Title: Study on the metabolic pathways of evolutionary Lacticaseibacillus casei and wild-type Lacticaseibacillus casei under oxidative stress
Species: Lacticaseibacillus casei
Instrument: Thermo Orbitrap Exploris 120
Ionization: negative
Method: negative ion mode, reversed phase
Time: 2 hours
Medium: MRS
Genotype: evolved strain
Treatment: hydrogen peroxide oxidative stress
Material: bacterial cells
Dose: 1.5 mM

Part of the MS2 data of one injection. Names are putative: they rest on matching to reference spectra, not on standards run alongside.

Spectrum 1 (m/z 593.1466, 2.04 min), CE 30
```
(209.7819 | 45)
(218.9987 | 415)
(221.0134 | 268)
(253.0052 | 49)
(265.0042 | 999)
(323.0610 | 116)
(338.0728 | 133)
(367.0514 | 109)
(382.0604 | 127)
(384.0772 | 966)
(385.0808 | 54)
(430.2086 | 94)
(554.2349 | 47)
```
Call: Not annotated.

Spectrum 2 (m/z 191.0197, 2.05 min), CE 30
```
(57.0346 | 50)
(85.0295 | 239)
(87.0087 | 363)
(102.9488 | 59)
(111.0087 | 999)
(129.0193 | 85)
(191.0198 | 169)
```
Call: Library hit: Citric acid; C6H8O7; [M-H]-; O=C(O)CC(O)(CC(=O)O)C(=O)O. Belongs to Organic acids and derivatives / Carboxylic acids and derivatives.
Annotated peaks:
  191.0198 C6H7O7- precursor
  129.0193 C5H5O4-
  111.0087 C5H3O3-
  87.0087 C3H3O3-
  85.0295 C4H5O2-
  57.0346 C3H5O-

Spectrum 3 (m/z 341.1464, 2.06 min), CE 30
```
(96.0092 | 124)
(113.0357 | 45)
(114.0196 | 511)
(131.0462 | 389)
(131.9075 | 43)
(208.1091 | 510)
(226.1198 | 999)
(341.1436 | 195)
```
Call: Ion formula C14H21N4O6-; adduct and structure open. Confidence 0.94.
Annotated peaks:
  341.1436 C14H21N4O6- precursor
  226.1198 C10H16N3O3-
  208.1091 C10H14N3O2-
  131.0462 C4H7N2O3-
  114.0196 C4H4NO3-
  113.0357 C4H5N2O2-
  96.0092 C4H2NO2-

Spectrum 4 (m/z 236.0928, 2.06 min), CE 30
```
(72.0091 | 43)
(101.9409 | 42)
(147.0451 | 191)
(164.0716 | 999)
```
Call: Ion formula C12H14NO4-; adduct and structure open. Class: Carboxylic acids and derivatives. Confidence 1.00.
Annotated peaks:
  164.0716 C9H10NO2-
  147.0451 C9H7O2-
  72.0091 C2H2NO2-

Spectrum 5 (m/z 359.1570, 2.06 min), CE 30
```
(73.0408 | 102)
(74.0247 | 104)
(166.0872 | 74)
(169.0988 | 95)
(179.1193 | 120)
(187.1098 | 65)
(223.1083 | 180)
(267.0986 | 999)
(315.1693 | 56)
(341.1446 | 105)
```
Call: Ion C14H23N4O7-, likely [M-H]- of C14H24N4O7; structure open. Confidence 0.99.
Annotated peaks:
  267.0986 C12H15N2O5-
  223.1083 C11H15N2O3-
  187.1098 C8H15N2O3-
  179.1193 C10H15N2O-
  169.0988 C8H13N2O2-
  166.0872 C9H12NO2-
  74.0247 C2H4NO2-
  73.0408 C2H5N2O-

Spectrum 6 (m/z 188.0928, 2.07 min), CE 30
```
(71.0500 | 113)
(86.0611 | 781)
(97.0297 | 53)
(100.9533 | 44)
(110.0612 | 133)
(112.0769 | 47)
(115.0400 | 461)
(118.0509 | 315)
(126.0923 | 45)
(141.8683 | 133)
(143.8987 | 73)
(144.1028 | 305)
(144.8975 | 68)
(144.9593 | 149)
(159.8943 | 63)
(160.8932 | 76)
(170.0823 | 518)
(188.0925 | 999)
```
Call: Ion formula C8H14NO4-; adduct and structure open. Confidence 1.00.
Annotated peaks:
  188.0925 C8H14NO4- precursor
  170.0823 C8H12NO3-
  144.1028 C7H14NO2-
  126.0923 C7H12NO-
  118.0509 C4H8NO3-
  115.0400 C5H7O3-
  112.0769 C6H10NO-
  110.0612 C6H8NO-
  97.0297 C5H5O2-
  86.0611 C4H8NO-
  71.0500 C4H7O-

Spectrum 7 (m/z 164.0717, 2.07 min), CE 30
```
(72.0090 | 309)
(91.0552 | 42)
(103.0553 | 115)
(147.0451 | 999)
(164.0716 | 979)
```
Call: Best structure, with high confidence: Phenylalanine, NC(Cc1ccccc1)C(=O)O (C9H11NO2, [M-H]-). Class: Carboxylic acids and derivatives. Confidence 0.97.
Annotated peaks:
  164.0716 C9H10NO2- precursor
  147.0451 C9H7O2-
  103.0553 C8H7-
  91.0552 C7H7- (piece *Cc1ccccc1)
  72.0090 C2H2NO2-
Ranked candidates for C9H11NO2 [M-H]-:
  Phenylalanine, NC(Cc1ccccc1)C(=O)O (0.97)
  other (0.03)

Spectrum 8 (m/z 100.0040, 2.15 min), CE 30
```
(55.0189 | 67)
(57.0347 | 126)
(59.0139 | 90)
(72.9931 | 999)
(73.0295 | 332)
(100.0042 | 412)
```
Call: Ion C3H2NO3-, likely [M-H]- of C3H3NO3; structure open. Confidence 0.99.
Annotated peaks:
  100.0042 C3H2NO3- precursor
  72.9931 C2HO3-
Ranked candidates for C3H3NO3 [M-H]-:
  2-cyano-2-hydroxyacetic acid, N#CC(O)C(=O)O (in silico) (0.15)
  [C-]#[N+]C(O)C(=O)O (in silico) (0.05)
  other (0.80)

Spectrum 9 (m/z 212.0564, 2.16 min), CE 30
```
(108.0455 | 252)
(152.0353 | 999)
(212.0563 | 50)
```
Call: Ion formula C9H10NO5-; adduct and structure open. Confidence 0.99.
Annotated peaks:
  212.0563 C9H10NO5- precursor
  152.0353 C7H6NO3-
  108.0455 C6H6NO-

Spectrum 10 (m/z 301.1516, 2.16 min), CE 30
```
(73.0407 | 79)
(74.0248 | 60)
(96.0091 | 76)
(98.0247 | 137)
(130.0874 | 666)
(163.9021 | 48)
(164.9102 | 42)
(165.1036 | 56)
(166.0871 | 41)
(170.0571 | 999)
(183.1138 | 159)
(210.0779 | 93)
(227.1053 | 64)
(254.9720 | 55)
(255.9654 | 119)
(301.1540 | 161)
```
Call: Ion formula C12H21N4O5-; adduct and structure open. Confidence 1.00.
Annotated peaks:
  301.1540 C12H21N4O5- precursor
  210.0779 C10H12NO4-
  183.1138 C9H15N2O2-
  170.0571 C6H8N3O3-
  166.0871 C9H12NO2-
  165.1036 C9H13N2O-
  130.0874 C6H12NO2-
  98.0247 C4H4NO2-
  96.0091 C4H2NO2-
  74.0248 C2H4NO2-
  73.0407 C2H5N2O-

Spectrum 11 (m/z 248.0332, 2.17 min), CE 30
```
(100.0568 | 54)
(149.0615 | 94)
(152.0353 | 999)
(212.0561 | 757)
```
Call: Ion formula C9H11ClNO5-; adduct and structure open. Confidence 1.00.
Annotated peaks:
  212.0561 C9H10NO5-
  152.0353 C7H6NO3-
  149.0615 C9H9O2-

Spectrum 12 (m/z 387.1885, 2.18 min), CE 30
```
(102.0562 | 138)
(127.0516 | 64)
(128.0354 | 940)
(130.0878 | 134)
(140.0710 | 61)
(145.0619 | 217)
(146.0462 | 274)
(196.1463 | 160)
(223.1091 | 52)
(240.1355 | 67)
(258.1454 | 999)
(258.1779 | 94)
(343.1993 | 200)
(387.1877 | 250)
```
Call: Ion formula C16H27N4O7-; adduct and structure open. Class: Polypeptides. Confidence 1.00.
Annotated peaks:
  387.1877 C16H27N4O7- precursor
  343.1993 C15H27N4O5-
  258.1454 C11H20N3O4-
  240.1355 C11H18N3O3-
  223.1091 C11H15N2O3-
  196.1463 C10H18N3O-
  146.0462 C5H8NO4-
  145.0619 C5H9N2O3-
  140.0710 C7H10NO2-
  130.0878 C6H12NO2-
  128.0354 C5H6NO3-
  127.0516 C5H7N2O2-
  102.0562 C4H8NO2-

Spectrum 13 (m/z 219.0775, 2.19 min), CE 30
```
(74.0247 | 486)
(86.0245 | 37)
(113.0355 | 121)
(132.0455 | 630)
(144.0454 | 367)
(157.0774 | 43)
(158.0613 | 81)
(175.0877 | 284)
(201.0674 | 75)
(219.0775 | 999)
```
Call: Ion formula C11H11N2O3-; adduct and structure open. Class: Indoles and derivatives. Confidence 1.00.
Annotated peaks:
  219.0775 C11H11N2O3- precursor
  201.0674 C11H9N2O2-
  175.0877 C10H11N2O-
  158.0613 C10H8NO-
  157.0774 C10H9N2-
  144.0454 C9H6NO-
  132.0455 C8H6NO-
  113.0355 C4H5N2O2-
  86.0245 C3H4NO2-
  74.0247 C2H4NO2-

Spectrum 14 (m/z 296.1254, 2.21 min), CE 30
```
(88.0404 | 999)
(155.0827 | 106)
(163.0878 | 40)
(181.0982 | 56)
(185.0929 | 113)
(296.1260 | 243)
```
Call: Ion C13H18N3O5-, likely [M-H]- of C13H19N3O5; structure open. Confidence 0.99.
Annotated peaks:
  296.1260 C13H18N3O5- precursor
  185.0929 C8H13N2O3-
  181.0982 C9H13N2O2-
  163.0878 C9H11N2O-
  155.0827 C7H11N2O2-
  88.0404 C3H6NO2-
Ranked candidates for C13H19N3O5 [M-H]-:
  CC(NC(=O)C1CCCN1C(=O)C1CCC(=O)N1)C(=O)O (in silico) (0.16)
  other (0.84)

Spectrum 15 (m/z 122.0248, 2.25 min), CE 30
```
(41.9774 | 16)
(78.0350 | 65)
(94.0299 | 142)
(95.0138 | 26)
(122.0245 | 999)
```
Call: Ion C6H4NO2-, likely [M-H]- of C6H5NO2; structure open. Confidence 0.99.
Annotated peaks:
  122.0245 C6H4NO2- precursor
  95.0138 C5H3O2-
  94.0299 C5H4NO-
  78.0350 C5H4N-
Ranked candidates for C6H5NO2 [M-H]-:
  O=C1C=CC(=NO)C=C1 (0.24)
  2-hydroxy-4-iminocyclohexa-2,5-dien-1-one, N=C1C=CC(=O)C(O)=C1 (0.09)
  nicotinic acid, O=C(O)c1cccnc1 (0.06)
  5-iminocyclohex-2-ene-1,4-dione, N=C1CC(=O)C=CC1=O (0.03)
  other (0.58)

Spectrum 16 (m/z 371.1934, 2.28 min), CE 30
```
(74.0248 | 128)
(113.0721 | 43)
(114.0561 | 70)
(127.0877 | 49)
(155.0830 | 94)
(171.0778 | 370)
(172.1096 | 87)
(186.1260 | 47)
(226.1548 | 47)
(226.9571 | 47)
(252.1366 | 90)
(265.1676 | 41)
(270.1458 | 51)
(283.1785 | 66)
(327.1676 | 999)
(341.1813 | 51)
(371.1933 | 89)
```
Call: Ion C16H27N4O6-, likely [M-H]- of C16H28N4O6; structure open. Confidence 0.99.
Annotated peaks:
  371.1933 C16H27N4O6- precursor
  327.1676 C14H23N4O5-
  270.1458 C12H20N3O4-
  265.1676 C13H21N4O2-
  172.1096 C7H14N3O2-
  171.0778 C7H11N2O3-
  155.0830 C7H11N2O2-
  127.0877 C6H11N2O-
  114.0561 C5H8NO2-
  113.0721 C5H9N2O-
  74.0248 C2H4NO2-
Ranked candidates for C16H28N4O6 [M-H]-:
  CC(C)C(N)C(=O)NC(C(=O)N1CCCC1C(=O)NCC(=O)O)C(C)O (in silico) (0.19)
  other (0.81)

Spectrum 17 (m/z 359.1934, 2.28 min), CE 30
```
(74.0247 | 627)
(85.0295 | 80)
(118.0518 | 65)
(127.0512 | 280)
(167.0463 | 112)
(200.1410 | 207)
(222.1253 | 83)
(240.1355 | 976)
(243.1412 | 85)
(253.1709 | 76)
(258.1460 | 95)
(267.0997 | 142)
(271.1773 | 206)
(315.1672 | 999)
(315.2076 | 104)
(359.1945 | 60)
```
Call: Ion C15H27N4O6-, likely [M-H]- of C15H28N4O6; structure open. Confidence 0.99.
Annotated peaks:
  359.1945 C15H27N4O6- precursor
  315.1672 C13H23N4O5-
  271.1773 C12H23N4O3-
  258.1460 C11H20N3O4-
  240.1355 C11H18N3O3-
  222.1253 C11H16N3O2-
  200.1410 C9H18N3O2-
  167.0463 C7H7N2O3-
  127.0512 C5H7N2O2-
  118.0518 C4H8NO3-
  85.0295 C4H5O2-
  74.0247 C2H4NO2-

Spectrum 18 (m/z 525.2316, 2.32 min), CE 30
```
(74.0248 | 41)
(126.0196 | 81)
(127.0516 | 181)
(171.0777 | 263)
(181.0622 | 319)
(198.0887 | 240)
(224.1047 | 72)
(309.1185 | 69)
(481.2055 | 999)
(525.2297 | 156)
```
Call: Ion C22H33N6O9-, likely [M-H]- of C22H34N6O9; structure open. Confidence 0.99.
Annotated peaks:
  525.2297 C22H33N6O9- precursor
  481.2055 C20H29N6O8-
  309.1185 C12H21O9-
  224.1047 C10H14N3O3-
  198.0887 C8H12N3O3-
  181.0622 C8H9N2O3-
  171.0777 C7H11N2O3-
  127.0516 C5H7N2O2-
  126.0196 C5H4NO3-
  74.0248 C2H4NO2-
Ranked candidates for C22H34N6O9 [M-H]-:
  CC(NC(=O)C1CCC(=O)N1)C(=O)NC(CCC(N)=O)C(=O)N1CCCC1C(=O)NC(C(=O)O)C(C)O (in silico) (0.14)
  other (0.86)

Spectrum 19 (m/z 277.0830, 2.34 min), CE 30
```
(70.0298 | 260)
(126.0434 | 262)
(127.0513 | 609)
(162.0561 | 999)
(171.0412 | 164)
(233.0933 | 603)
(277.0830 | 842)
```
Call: Ion C13H13N2O5-, likely [M-H]- of C13H14N2O5; structure open. Class: Carboxylic acids and derivatives. Confidence 1.00.
Annotated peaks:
  277.0830 C13H13N2O5- precursor
  233.0933 C12H13N2O3-
  171.0412 C6H7N2O4-
  162.0561 C9H8NO2-
  127.0513 C5H7N2O2-
  126.0434 C5H6N2O2-•
  70.0298 C3H4NO-
Ranked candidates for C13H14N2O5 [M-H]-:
  O=C(O)CC1NC(=O)C(Cc2ccc(O)cc2)NC1=O (in silico) (0.14)
  other (0.86)

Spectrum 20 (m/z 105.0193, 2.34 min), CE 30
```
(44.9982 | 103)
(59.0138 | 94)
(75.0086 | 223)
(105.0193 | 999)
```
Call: Ion formula C3H5O4-; adduct and structure open. Class: Organooxygen compounds. Confidence 1.00.
Annotated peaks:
  105.0193 C3H5O4- precursor
  75.0086 C2H3O3-
  59.0138 C2H3O2-
  44.9982 CHO2-

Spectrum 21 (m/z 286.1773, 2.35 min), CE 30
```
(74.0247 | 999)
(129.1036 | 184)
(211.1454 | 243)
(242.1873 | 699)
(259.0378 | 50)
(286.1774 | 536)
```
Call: Ion formula C13H24N3O4-; adduct and structure open. Confidence 1.00.
Annotated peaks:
  286.1774 C13H24N3O4- precursor
  242.1873 C12H24N3O2-
  211.1454 C11H19N2O2-
  129.1036 C6H13N2O-
  74.0247 C2H4NO2-

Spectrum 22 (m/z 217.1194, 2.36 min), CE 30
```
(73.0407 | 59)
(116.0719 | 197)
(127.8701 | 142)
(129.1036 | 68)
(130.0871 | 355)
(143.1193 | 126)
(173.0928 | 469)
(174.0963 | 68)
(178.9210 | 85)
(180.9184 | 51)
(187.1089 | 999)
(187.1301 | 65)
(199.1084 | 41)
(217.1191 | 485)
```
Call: Ion formula C9H17N2O4-; adduct and structure open. Class: Carboxylic acids and derivatives. May be an in-source fragment. Confidence 1.00.
Annotated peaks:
  217.1191 C9H17N2O4- precursor
  199.1084 C9H15N2O3-
  187.1089 C8H15N2O3-
  173.0928 C7H13N2O3-
  143.1193 C7H15N2O-
  130.0871 C6H12NO2-
  129.1036 C6H13N2O-
  116.0719 C5H10NO2-
  73.0407 C2H5N2O-

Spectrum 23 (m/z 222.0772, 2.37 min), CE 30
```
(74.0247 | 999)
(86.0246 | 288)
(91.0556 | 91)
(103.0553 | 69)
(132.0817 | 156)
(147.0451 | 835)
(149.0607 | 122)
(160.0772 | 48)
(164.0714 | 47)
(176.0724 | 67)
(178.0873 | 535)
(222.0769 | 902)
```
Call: Ion formula C11H12NO4-; adduct and structure open. Confidence 1.00.
Annotated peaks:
  222.0769 C11H12NO4- precursor
  178.0873 C10H12NO2-
  176.0724 C10H10NO2-
  164.0714 C9H10NO2-
  160.0772 C10H10NO-
  149.0607 C9H9O2-
  147.0451 C9H7O2-
  132.0817 C9H10N-
  103.0553 C8H7-
  91.0556 C7H7-
  86.0246 C3H4NO2-
  74.0247 C2H4NO2-

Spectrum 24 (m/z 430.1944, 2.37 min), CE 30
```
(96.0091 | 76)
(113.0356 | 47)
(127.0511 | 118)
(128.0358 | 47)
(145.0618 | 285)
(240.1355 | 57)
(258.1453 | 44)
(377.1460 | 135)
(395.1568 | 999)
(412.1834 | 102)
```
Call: Ion C17H28N5O8-, likely [M-H]- of C17H29N5O8; structure open. Class: Polypeptides. Confidence 0.99.
Annotated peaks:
  412.1834 C17H26N5O7-
  395.1568 C17H23N4O7-
  377.1460 C17H21N4O6-
  258.1453 C11H20N3O4-
  240.1355 C11H18N3O3-
  145.0618 C5H9N2O3-
  128.0358 C5H6NO3-
  127.0511 C5H7N2O2-
  113.0356 C4H5N2O2-
  96.0091 C4H2NO2-

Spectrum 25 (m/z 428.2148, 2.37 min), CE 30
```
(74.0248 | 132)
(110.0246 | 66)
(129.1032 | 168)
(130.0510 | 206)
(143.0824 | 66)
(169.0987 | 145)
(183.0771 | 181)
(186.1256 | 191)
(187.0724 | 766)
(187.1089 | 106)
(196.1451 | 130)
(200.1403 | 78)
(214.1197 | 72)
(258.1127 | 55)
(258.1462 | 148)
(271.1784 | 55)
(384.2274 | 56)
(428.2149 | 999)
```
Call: Ion C18H30N5O7-, likely [M-H]- of C18H31N5O7; structure open. Class: Polypeptides. Confidence 0.98.
Annotated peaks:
  428.2149 C18H30N5O7- precursor
  271.1784 C12H23N4O3-
  258.1462 C11H20N3O4-
  258.1127 C15H16NO3-
  214.1197 C9H16N3O3-
  200.1403 C9H18N3O2-
  196.1451 C10H18N3O-
  187.1089 C8H15N2O3-
  187.0724 C7H11N2O4-
  186.1256 C8H16N3O2-
  183.0771 C8H11N2O3-
  169.0987 C8H13N2O2-
  143.0824 C6H11N2O2-
  130.0510 C5H8NO3-
  129.1032 C6H13N2O-
  110.0246 C5H4NO2-
  74.0248 C2H4NO2-

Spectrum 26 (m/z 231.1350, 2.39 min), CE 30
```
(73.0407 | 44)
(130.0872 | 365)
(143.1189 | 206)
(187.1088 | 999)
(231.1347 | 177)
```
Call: Ion C10H19N2O4-, likely [M-H]- of C10H20N2O4; structure open. Class: Carboxylic acids and derivatives. Confidence 0.99.
Annotated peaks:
  231.1347 C10H19N2O4- precursor
  187.1088 C8H15N2O3-
  143.1189 C7H15N2O-
  130.0872 C6H12NO2-
  73.0407 C2H5N2O-
Ranked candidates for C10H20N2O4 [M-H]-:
  Threonylleucine, CC(C)CC(NC(=O)C(N)C(C)O)C(=O)O (0.30)
  Thr-Ile, CCC(C)C(NC(=O)C(N)C(C)O)C(=O)O (0.20)
  other (0.50)

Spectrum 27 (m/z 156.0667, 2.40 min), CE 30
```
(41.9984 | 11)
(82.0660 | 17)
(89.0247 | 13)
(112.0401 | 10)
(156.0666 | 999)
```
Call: Ion C7H10NO3-, likely [M-H]- of C7H11NO3; structure open. Confidence 0.96.
Annotated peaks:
  156.0666 C7H10NO3- precursor
  112.0401 C5H6NO2-
  89.0247 C3H5O3-
  82.0660 C5H8N-
  41.9984 CNO-

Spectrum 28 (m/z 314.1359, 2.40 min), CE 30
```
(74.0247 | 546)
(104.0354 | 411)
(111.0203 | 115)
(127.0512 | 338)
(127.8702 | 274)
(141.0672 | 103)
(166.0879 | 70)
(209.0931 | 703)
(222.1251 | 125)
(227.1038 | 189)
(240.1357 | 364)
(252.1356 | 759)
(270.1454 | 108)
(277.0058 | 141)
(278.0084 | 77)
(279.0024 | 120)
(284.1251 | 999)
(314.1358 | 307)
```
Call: Ion formula C13H20N3O6-; adduct and structure open. Class: Polypeptides. May be an in-source fragment. Confidence 1.00.
Annotated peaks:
  314.1358 C13H20N3O6- precursor
  284.1251 C12H18N3O5-
  270.1454 C12H20N3O4-
  252.1356 C12H18N3O3-
  240.1357 C11H18N3O3-
  227.1038 C10H15N2O4-
  222.1251 C11H16N3O2-
  209.0931 C10H13N2O3-
  166.0879 C9H12NO2-
  141.0672 C6H9N2O2-
  127.0512 C5H7N2O2-
  111.0203 C4H3N2O2-
  104.0354 C3H6NO3-
  74.0247 C2H4NO2-

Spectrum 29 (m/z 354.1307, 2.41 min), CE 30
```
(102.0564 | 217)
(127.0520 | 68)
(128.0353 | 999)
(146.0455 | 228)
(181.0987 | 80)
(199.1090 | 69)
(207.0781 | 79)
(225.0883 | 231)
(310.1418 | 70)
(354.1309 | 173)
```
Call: Ion formula C15H20N3O7-; adduct and structure open. Confidence 1.00.
Annotated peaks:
  354.1309 C15H20N3O7- precursor
  310.1418 C14H20N3O5-
  225.0883 C10H13N2O4-
  207.0781 C10H11N2O3-
  199.1090 C9H15N2O3-
  181.0987 C9H13N2O2-
  146.0455 C5H8NO4-
  128.0353 C5H6NO3-
  127.0520 C5H7N2O2-
  102.0564 C4H8NO2-
